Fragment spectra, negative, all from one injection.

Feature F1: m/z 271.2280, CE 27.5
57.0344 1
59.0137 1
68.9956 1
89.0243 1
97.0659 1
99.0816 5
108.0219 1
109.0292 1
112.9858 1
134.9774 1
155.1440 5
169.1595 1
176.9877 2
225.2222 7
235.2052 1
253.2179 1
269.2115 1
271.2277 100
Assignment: Composition C16H31O3-; not identified further. Likely class: Fatty Acyls. (p = 1.00).
Annotated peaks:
- 57.0344 C3H5O-
- 59.0137 C2H3O2-
- 89.0243 C3H5O3-
- 97.0659 C6H9O-
- 99.0816 C6H11O-
- 155.1440 C10H19O-
- 169.1595 C11H21O-
- 225.2222 C15H29O- (CH2O2 lost)
- 253.2179 C16H29O2- (H2O lost)
- 271.2277 C16H31O3- precursor

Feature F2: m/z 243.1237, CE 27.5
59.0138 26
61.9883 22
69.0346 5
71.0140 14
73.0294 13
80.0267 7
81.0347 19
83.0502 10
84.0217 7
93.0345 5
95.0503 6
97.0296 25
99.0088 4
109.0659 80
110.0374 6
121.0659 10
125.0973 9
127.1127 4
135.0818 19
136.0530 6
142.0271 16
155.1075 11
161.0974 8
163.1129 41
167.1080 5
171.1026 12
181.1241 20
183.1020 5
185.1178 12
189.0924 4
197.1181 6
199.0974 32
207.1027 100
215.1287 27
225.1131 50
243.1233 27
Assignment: Composition C12H19O5-; not identified further. (p = 1.00).
Annotated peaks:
- 59.0138 C2H3O2-
- 69.0346 C4H5O-
- 71.0140 C3H3O2-
- 73.0294 C3H5O2-
- 81.0347 C5H5O-
- 83.0502 C5H7O-
- 93.0345 C6H5O-
- 95.0503 C6H7O-
- 97.0296 C5H5O2-
- 99.0088 C4H3O3-
- 109.0659 C7H9O-
- 121.0659 C8H9O-
- 125.0973 C8H13O-
- 127.1127 C8H15O-
- 135.0818 C9H11O-
- 142.0271 C6H6O4-•
- 155.1075 C9H15O2- (C3H4O3 lost)
- 161.0974 C11H13O- (CH6O4 lost)
- 163.1129 C11H15O- (CH4O4 lost)
- 167.1080 C10H15O2- (C2H4O3 lost)
- 171.1026 C9H15O3- (C3H4O2 lost)
- 181.1241 C11H17O2- (CH2O3 lost)
- 189.0924 C12H13O2- (3 H2O lost)
- 197.1181 C11H17O3- (CH2O2 lost)
- 199.0974 C10H15O4- (C2H4O lost)
- 207.1027 C12H15O3- (2 H2O lost)
- 215.1287 C11H19O4- (CO lost)
- 225.1131 C12H17O4- (H2O lost)
- 243.1233 C12H19O5- precursor

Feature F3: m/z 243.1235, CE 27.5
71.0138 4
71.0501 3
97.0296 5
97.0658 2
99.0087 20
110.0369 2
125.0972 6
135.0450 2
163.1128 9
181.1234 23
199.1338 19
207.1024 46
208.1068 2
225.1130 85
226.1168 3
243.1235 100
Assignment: Composition C12H19O5-; not identified further. (p = 1.00).
Annotated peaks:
- 71.0138 C3H3O2-
- 97.0296 C5H5O2-
- 99.0087 C4H3O3-
- 125.0972 C8H13O-
- 163.1128 C11H15O- (CH4O4 lost)
- 181.1234 C11H17O2- (CH2O3 lost)
- 199.1338 C11H19O3- (CO2 lost)
- 207.1024 C12H15O3- (2 H2O lost)
- 225.1130 C12H17O4- (H2O lost)
- 243.1235 C12H19O5- precursor

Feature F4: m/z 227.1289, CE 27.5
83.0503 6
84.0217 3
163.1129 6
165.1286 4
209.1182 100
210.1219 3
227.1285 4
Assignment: Composition C12H19O4-; not identified further. (p = 1.00).
Annotated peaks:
- 83.0503 C5H7O-
- 163.1129 C11H15O- (CH2O2 + H2O lost)
- 165.1286 C11H17O- (CH2O3 lost)
- 209.1182 C12H17O3- (H2O lost)
- 227.1285 C12H19O4- precursor

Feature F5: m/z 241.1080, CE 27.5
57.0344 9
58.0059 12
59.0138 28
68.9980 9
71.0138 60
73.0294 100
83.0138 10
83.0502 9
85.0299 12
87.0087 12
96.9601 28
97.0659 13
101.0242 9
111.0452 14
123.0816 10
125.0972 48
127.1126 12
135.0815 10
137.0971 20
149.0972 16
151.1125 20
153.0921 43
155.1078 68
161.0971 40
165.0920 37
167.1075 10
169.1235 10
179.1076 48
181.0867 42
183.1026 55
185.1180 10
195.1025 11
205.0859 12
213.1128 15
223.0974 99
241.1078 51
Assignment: Composition C12H17O5-; not identified further. (p = 1.00).
Annotated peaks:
- 57.0344 C3H5O-
- 59.0138 C2H3O2-
- 68.9980 C3HO2-
- 71.0138 C3H3O2-
- 73.0294 C3H5O2-
- 83.0138 C4H3O2-
- 83.0502 C5H7O-
- 85.0299 C4H5O2-
- 87.0087 C3H3O3-
- 97.0659 C6H9O-
- 101.0242 C4H5O3-
- 111.0452 C6H7O2-
- 123.0816 C8H11O-
- 125.0972 C8H13O-
- 127.1126 C8H15O-
- 135.0815 C9H11O-
- 137.0971 C9H13O-
- 149.0972 C10H13O- (C2H4O4 lost)
- 151.1125 C10H15O- (C2H2O4 lost)
- 153.0921 C9H13O2- (C3H4O3 lost)
- 155.1078 C9H15O2- (C3H2O3 lost)
- 161.0971 C11H13O- (CH4O4 lost)
- 165.0920 C10H13O2- (C2H4O3 lost)
- 167.1075 C10H15O2- (C2H2O3 lost)
- 169.1235 C10H17O2- (C2O3 lost)
- 179.1076 C11H15O2- (CH2O3 lost)
- 181.0867 C10H13O3- (C2H4O2 lost)
- 183.1026 C10H15O3- (C2H2O2 lost)
- 185.1180 C10H17O3- (C2O2 lost)
- 195.1025 C11H15O3- (CH2O2 lost)
- 223.0974 C12H15O4- (H2O lost)
- 241.1078 C12H17O5- precursor

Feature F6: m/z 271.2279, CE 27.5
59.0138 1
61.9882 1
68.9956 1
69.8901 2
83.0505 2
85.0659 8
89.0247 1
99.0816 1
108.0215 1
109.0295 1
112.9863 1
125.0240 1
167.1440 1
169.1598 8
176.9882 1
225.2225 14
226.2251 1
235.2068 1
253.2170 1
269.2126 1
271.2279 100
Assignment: Composition C16H31O3-; not identified further. Likely class: Fatty Acyls. (p = 1.00).
Annotated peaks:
- 59.0138 C2H3O2-
- 83.0505 C5H7O-
- 85.0659 C5H9O-
- 89.0247 C3H5O3-
- 99.0816 C6H11O-
- 167.1440 C11H19O-
- 169.1598 C11H21O-
- 225.2225 C15H29O- (CH2O2 lost)
- 235.2068 C16H27O- (2 H2O lost)
- 271.2279 C16H31O3- precursor

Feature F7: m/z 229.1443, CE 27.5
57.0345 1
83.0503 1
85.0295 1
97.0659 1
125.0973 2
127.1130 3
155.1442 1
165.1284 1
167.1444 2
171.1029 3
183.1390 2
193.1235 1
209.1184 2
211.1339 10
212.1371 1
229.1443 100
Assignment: Composition C12H21O4-; not identified further. (p = 1.00).
Annotated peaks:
- 57.0345 C3H5O-
- 83.0503 C5H7O-
- 85.0295 C4H5O2-
- 97.0659 C6H9O-
- 125.0973 C8H13O-
- 127.1130 C8H15O-
- 155.1442 C10H19O- (C2H2O3 lost)
- 165.1284 C11H17O- (CH2O2 + H2O lost)
- 167.1444 C11H19O- (CH2O3 lost)
- 171.1029 C9H15O3- (C3H6O lost)
- 183.1390 C11H19O2- (CH2O2 lost)
- 193.1235 C12H17O2- (2 H2O lost)
- 211.1339 C12H19O3- (H2O lost)
- 229.1443 C12H21O4- precursor

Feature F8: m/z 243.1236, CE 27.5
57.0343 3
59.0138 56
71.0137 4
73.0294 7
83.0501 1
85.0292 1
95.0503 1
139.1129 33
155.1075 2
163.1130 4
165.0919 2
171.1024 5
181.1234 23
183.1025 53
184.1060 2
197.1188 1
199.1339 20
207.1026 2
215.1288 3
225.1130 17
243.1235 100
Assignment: Composition C12H19O5-; not identified further. (p = 1.00).
Annotated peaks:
- 57.0343 C3H5O-
- 59.0138 C2H3O2-
- 71.0137 C3H3O2-
- 73.0294 C3H5O2-
- 139.1129 C9H15O-
- 163.1130 C11H15O- (CH4O4 lost)
- 165.0919 C10H13O2- (C2H6O3 lost)
- 171.1024 C9H15O3- (C3H4O2 lost)
- 181.1234 C11H17O2- (CH2O3 lost)
- 183.1025 C10H15O3- (C2H4O2 lost)
- 199.1339 C11H19O3- (CO2 lost)
- 207.1026 C12H15O3- (2 H2O lost)
- 215.1288 C11H19O4- (CO lost)
- 225.1130 C12H17O4- (H2O lost)
- 243.1235 C12H19O5- precursor

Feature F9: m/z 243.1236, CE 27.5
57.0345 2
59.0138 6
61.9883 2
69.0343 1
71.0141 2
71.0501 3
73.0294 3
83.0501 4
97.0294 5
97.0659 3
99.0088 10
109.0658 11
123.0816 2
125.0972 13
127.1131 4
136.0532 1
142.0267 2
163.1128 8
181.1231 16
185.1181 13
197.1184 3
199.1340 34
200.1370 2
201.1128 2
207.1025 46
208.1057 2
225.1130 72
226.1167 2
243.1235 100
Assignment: Composition C12H19O5-; not identified further. (p = 1.00).
Annotated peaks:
- 59.0138 C2H3O2-
- 71.0501 C4H7O-
- 73.0294 C3H5O2-
- 83.0501 C5H7O-
- 97.0294 C5H5O2-
- 99.0088 C4H3O3-
- 109.0658 C7H9O-
- 125.0972 C8H13O-
- 127.1131 C8H15O-
- 163.1128 C11H15O- (CH4O4 lost)
- 181.1231 C11H17O2- (CH2O3 lost)
- 185.1181 C10H17O3- (C2H2O2 lost)
- 197.1184 C11H17O3- (CH2O2 lost)
- 199.1340 C11H19O3- (CO2 lost)
- 207.1025 C12H15O3- (2 H2O lost)
- 225.1130 C12H17O4- (H2O lost)
- 243.1235 C12H19O5- precursor

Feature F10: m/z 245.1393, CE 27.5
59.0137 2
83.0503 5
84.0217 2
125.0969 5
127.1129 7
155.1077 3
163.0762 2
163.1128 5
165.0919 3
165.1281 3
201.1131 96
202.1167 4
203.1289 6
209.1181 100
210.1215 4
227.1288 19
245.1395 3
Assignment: Composition C12H21O5-; not identified further. (p = 1.00).
Annotated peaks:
- 83.0503 C5H7O-
- 125.0969 C8H13O-
- 127.1129 C8H15O-
- 163.1128 C11H15O- (CH6O4 lost)
- 201.1131 C10H17O4- (C2H4O lost)
- 203.1289 C10H19O4- (C2H2O lost)
- 209.1181 C12H17O3- (2 H2O lost)
- 227.1288 C12H19O4- (H2O lost)
- 245.1395 C12H21O5- precursor

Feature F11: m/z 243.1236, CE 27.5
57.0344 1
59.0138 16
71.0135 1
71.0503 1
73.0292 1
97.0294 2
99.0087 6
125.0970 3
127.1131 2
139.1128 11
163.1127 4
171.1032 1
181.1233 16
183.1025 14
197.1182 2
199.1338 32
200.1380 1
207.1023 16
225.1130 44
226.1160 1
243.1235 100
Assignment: Composition C12H19O5-; not identified further. (p = 1.00).
Annotated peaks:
- 59.0138 C2H3O2-
- 97.0294 C5H5O2-
- 99.0087 C4H3O3-
- 125.0970 C8H13O-
- 139.1128 C9H15O-
- 163.1127 C11H15O- (CH4O4 lost)
- 181.1233 C11H17O2- (CH2O3 lost)
- 183.1025 C10H15O3- (C2H4O2 lost)
- 199.1338 C11H19O3- (CO2 lost)
- 207.1023 C12H15O3- (2 H2O lost)
- 225.1130 C12H17O4- (H2O lost)
- 243.1235 C12H19O5- precursor

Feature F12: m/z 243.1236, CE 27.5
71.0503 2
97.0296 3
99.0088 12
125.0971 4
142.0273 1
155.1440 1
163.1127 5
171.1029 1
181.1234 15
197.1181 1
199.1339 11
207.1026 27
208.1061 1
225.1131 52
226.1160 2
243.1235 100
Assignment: Composition C12H19O5-; not identified further. (p = 1.00).
Annotated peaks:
- 71.0503 C4H7O-
- 97.0296 C5H5O2-
- 99.0088 C4H3O3-
- 125.0971 C8H13O-
- 163.1127 C11H15O- (CH4O4 lost)
- 181.1234 C11H17O2- (CH2O3 lost)
- 199.1339 C11H19O3- (CO2 lost)
- 207.1026 C12H15O3- (2 H2O lost)
- 225.1131 C12H17O4- (H2O lost)
- 243.1235 C12H19O5- precursor

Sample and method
Source given for the study: Boehmeria nivea
Mass spectrometer: Q Exactive
Dataset: Reference metabolome of Boehmeria nivea, several tissues, redundant spectra removed
